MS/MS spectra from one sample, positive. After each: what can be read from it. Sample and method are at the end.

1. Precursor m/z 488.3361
120.086 -> 3
121.100 -> 2 <C9H13+>
161.096 -> 4 <C11H13O+>
161.133 -> 7 <C12H17+>
164.108 -> 3
165.090 -> 3 <C10H13O2+>
179.103 -> 3
213.160 -> 2
269.190 -> 3
271.205 -> 24 <C19H27O+>
272.210 -> 4
381.276 -> 7 <C26H37O2+>
382.282 -> 4
399.294 -> 2
410.306 -> 7
411.305 -> 4
428.314 -> 48 <C27H42NO3+ loss of C2H4O2>
429.321 -> 13 <C27H43NO3+•>
430.322 -> 2
470.327 -> 9
486.323 -> 9
488.337 -> 100 <C29H46NO5+ (precursor)>
Result: Likely formula C29H45NO5 ([M+H]+, ion C29H46NO5+). (p = 0.94). RT = 4.5 min

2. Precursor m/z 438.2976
84.082 -> 1
121.100 -> 1
142.029 -> 3
155.009 -> 7 <C3H8O5P+>
177.164 -> 9
198.051 -> 3 <C5H13NO5P+>
266.284 -> 68 <C18H36N+>
267.285 -> 14
268.290 -> 3
284.293 -> 16 <C18H38NO+>
285.298 -> 3
317.207 -> 1
364.259 -> 5 <C18H39NO4P+ loss of C3H6O2>
377.222 -> 2
379.206 -> 5
395.254 -> 9 <C19H40O6P+ loss of C2H5N>
396.257 -> 2
413.262 -> 2
420.287 -> 11 <C21H43NO5P+ loss of H2O>
421.291 -> 1
436.242 -> 1
438.298 -> 100 <C21H45NO6P+ (precursor)>
Result: Likely formula C21H44NO6P ([M+H]+, ion C21H45NO6P+). Likely class: Glycerophospholipids. (p = 0.94). RT = 6.0 min

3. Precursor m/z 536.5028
83.078 -> 8
87.045 -> 28
98.983 -> 9
169.125 -> 10
173.126 -> 8
184.933 -> 12
198.908 -> 8
199.114 -> 9
252.269 -> 23
253.275 -> 8
264.267 -> 95 <C18H34N+>
265.275 -> 26
282.279 -> 100 <C18H36NO+>
283.283 -> 41
284.289 -> 12
299.304 -> 28
307.261 -> 9 <C20H35O2+>
518.497 -> 33
519.486 -> 14
520.514 -> 10
533.931 -> 9
534.369 -> 9
Result: ceramide; Cer 18:1;O2/16:1; C34H65NO3; [M+H]+. Double-bond positions are not determined. RT = 9.5 min

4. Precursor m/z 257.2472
75.043 -> 3
79.052 -> 3
81.069 -> 6 <C6H9+>
85.101 -> 10 <C6H13+>
87.042 -> 6
89.059 -> 25
93.071 -> 4
97.063 -> 3
99.078 -> 3
103.072 -> 9
107.081 -> 2
117.086 -> 3
121.100 -> 3 <C9H13+>
125.095 -> 5 <C8H13O+>
131.104 -> 3
139.110 -> 8
145.116 -> 6
173.138 -> 2
174.157 -> 2
181.162 -> 2
219.207 -> 2
257.246 -> 100 <C16H33O2+ (precursor)>
Result: Ion formula C16H33O2+; adduct and structure open. Likely class: Fatty Acyls. (p = 1.00). RT = 7.6 min.
Chance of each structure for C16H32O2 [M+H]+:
0.25 Methyl pentadecanoate, CCCCCCCCCCCCCCC(=O)OC
0.05 Ethyl myristate, CCCCCCCCCCCCCC(=O)OCC
0.70 not listed

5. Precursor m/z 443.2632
89.054 -> 12
93.068 -> 13
95.080 -> 15
107.086 -> 38 <C8H11+>
109.100 -> 18 <C8H13+>
133.101 -> 36 <C10H13+>
147.117 -> 32
155.103 -> 13
161.128 -> 32
165.090 -> 31 <C10H13O2+>
203.179 -> 100 <C15H23+>
204.181 -> 16
205.079 -> 14
231.140 -> 12
261.219 -> 16 <C18H29O+>
263.197 -> 17
266.208 -> 14
297.161 -> 14
319.055 -> 12
323.184 -> 17 <C18H27O5+>
323.220 -> 22 <C19H31O4+>
425.342 -> 18
Result: Ion formula C23H39O8+; adduct and structure open. (p = 0.95). RT = 5.8 min

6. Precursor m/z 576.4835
175.127 -> 1
199.172 -> 4
227.199 -> 100 <C14H27O2+>
228.205 -> 18
255.232 -> 5
256.237 -> 1
559.463 -> 4
560.465 -> 2
576.485 -> 9 <C32H66NO7+ (precursor)>
Result: Ion formula C32H66NO7+; adduct and structure open. This ion alone may not settle the call. (p = 0.92). RT = 9.2 min

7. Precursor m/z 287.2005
85.101 -> 3 <C6H13+>
93.068 -> 2
97.065 -> 14 <C6H9O+>
98.064 -> 2
102.043 -> 2
109.064 -> 23 <C7H9O+>
123.080 -> 2 <C8H11O+>
131.090 -> 3
135.075 -> 2
145.101 -> 2 <C11H13+>
150.133 -> 2
157.994 -> 2
165.124 -> 2
173.133 -> 5
185.079 -> 2
185.137 -> 3
204.036 -> 2
211.149 -> 4
237.002 -> 2
242.250 -> 3
251.192 -> 2
287.199 -> 100 <C19H27O2+ (precursor)>
Result: Ion formula C19H27O2+; adduct and structure open. (p = 1.00). RT = 4.7 min.
Chance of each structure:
0.25 4-Androstene-3,17-dione, CC12CCC3C(CCC4=CC(=O)CCC43C)C1CCC2=O as [M+H]+
0.08 CC12CCC3C(CCC4=CC(=O)CCC43C)C1=CCC2O as [M+H]+
0.07 C#CC(O)C1(C)CCC2C(CCC3=CC(=O)CCC32C)C1 as [M+H]+
0.06 11beta,17beta-dihydroxyandrost-4-ene-3-one, CC12CCC(=O)C=C1CCC1C2C(O)CC2(C)C(O)CCC12 as [M+H-H2O]+
0.06 CC1C(=O)CCC2C1CC1C2CCC2=CC(=O)CCC21C as [M+H]+
0.48 not listed

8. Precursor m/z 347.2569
95.082 -> 10
97.103 -> 8
119.914 -> 8
123.080 -> 11 <C8H11O+>
133.100 -> 9 <C10H13+>
143.086 -> 12
147.113 -> 11
159.118 -> 14
188.152 -> 9
189.159 -> 10
213.152 -> 8
231.137 -> 8 <C15H19O2+>
269.178 -> 8
271.205 -> 11 <C19H27O+ loss of C3H8O2>
272.204 -> 11
293.226 -> 10 <C22H29+ loss of 3 H2O>
299.156 -> 8
299.226 -> 9
311.236 -> 30 <C22H31O+ loss of 2 H2O>
329.246 -> 82 <C22H33O2+ loss of H2O>
330.253 -> 28 <C22H34O2+•>
347.258 -> 100 <C22H35O3+ (precursor)>
Result: Ion formula C22H35O3+; adduct and structure open. (p = 0.92). RT = 4.7 min.
Chance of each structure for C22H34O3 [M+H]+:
0.15 CC(=O)C1CC(C)C2C3CC4OC45CCC(O)CC5(C)C3CCC12C
0.07 CC(=O)C1(O)C(C)CC2C3CC=C4CC(O)CCC4(C)C3CCC21C
0.03 3Beta-Hydroxy-23,24-Bisnorchol-5-Enic Acid, CC(C(=O)O)C1CCC2C3CC=C4CC(O)CCC4(C)C3CCC12C
0.75 not listed

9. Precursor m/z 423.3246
81.069 -> 16 <C6H9+>
83.084 -> 5
87.044 -> 8 <C4H7O2+>
95.085 -> 7 <C7H11+>
109.100 -> 14 <C8H13+>
123.116 -> 6 <C9H15+>
135.117 -> 8
137.133 -> 10
147.114 -> 7
149.095 -> 7 <C10H13O+>
149.130 -> 9
164.081 -> 11
165.090 -> 100 <C10H13O2+>
166.098 -> 8
187.147 -> 5 <C14H19+>
203.107 -> 16
205.121 -> 20 <C13H17O2+>
231.132 -> 7
232.140 -> 8
273.187 -> 9
421.354 -> 6
423.324 -> 15 <C29H43O2+ (precursor)>
Result: Ion formula C29H43O2+; adduct and structure open. (p = 1.00). RT = 8.7 min.
Chance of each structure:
0.30 Vatiquinone, CC(C)=CCCC(C)=CCCC(C)=CCCC(C)(O)CCC1=C(C)C(=O)C(C)=C(C)C1=O as [M+H-H2O]+
0.10 CC(C)=CCCC(C)=CC=CC(C)=CCCC1(C)CCc2c(C)c(O)c(C)c(C)c2O1 as [M+H]+
0.60 not listed

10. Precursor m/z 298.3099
89.058 -> 3
95.085 -> 4 <C7H11+>
109.100 -> 4 <C8H13+>
124.125 -> 3
137.131 -> 5 <C10H17+>
201.151 -> 2
256.261 -> 55 <C16H34NO+ loss of C3H6>
257.264 -> 6
258.266 -> 6
259.272 -> 3
282.320 -> 7
283.308 -> 3
296.293 -> 5
298.309 -> 100 <C19H40NO+ (precursor)>
Result: Likely formula C19H39NO ([M+H]+, ion C19H40NO+). (p = 0.93). RT = 7.9 min.
Chance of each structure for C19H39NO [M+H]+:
0.30 Palmitoylisopropylamide, CCCCCCCCCCCCCCCC(=O)NC(C)C
0.03 Hexadecanoic acid propylamide, CCCCCCCCCCCCCCCC(=O)NCCC
0.67 not listed

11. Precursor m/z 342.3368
83.074 -> 4
86.091 -> 7
89.059 -> 8
97.101 -> 5 <C7H13+>
103.943 -> 4
104.107 -> 74 <C5H14NO+>
105.112 -> 6
109.100 -> 11
131.081 -> 5
144.090 -> 4
149.134 -> 3
226.245 -> 4
228.088 -> 5
231.166 -> 4
239.232 -> 6
256.255 -> 3
257.252 -> 3
324.327 -> 6
340.312 -> 4
340.710 -> 3
342.334 -> 100 <C21H44NO2+ (precursor)>
Result: Ion formula C21H44NO2+; adduct and structure open. (p = 0.98). RT = 7.3 min.
Chance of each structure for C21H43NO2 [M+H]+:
0.11 N-[(2R)-1-hydroxy-3-methylbutan-2-yl]hexadecanamide, CCCCCCCCCCCCCCCC(=O)NC(CO)C(C)C
0.04 N-(2-hydroxypropyl)octadecanamide, CCCCCCCCCCCCCCCCCC(=O)NCC(C)O
0.85 not listed

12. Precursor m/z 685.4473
89.059 -> 4
121.064 -> 25 <C8H9O+>
122.066 -> 4
135.078 -> 3
135.116 -> 12 <C10H15+>
147.079 -> 4
161.096 -> 4 <C11H13O+>
163.149 -> 6
171.138 -> 36 <C10H19O2+>
173.095 -> 5 <C12H13O+>
267.174 -> 3
269.189 -> 15 <C19H25O+>
270.191 -> 5
297.220 -> 11 <C21H29O+>
298.223 -> 2
307.204 -> 3
308.208 -> 3
325.215 -> 11 <C22H29O2+>
326.216 -> 3
343.226 -> 100 <C22H31O3+>
344.227 -> 21
345.235 -> 2
Result: Ion formula C44H61O6+; adduct and structure open. Likely class: Steroids and steroid derivatives. (p = 0.93). RT = 5.0 min

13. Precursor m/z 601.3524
121.064 -> 9 <C8H9O+>
135.079 -> 5 <C9H11O+>
147.080 -> 6 <C10H11O+>
149.094 -> 5
157.100 -> 2
161.095 -> 2
163.111 -> 3
171.079 -> 2
173.096 -> 8 <C12H13O+>
175.112 -> 2
185.092 -> 1
187.112 -> 4
201.127 -> 2
239.143 -> 3
241.158 -> 2
265.157 -> 9 <C19H21O+>
283.169 -> 35 <C19H23O2+>
284.173 -> 6
301.107 -> 2
301.179 -> 100 <C19H25O3+>
302.182 -> 18
303.189 -> 4
Result: Ion formula C38H49O6+; adduct and structure open. (p = 0.94). RT = 3.7 min

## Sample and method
Species: Homo sapiens
Acquired on: maXis
Study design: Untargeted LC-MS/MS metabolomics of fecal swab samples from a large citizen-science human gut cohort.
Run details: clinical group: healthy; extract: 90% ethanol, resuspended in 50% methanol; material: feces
Data set: AmericanGut3K dataset
Keywords: Fecal
Repository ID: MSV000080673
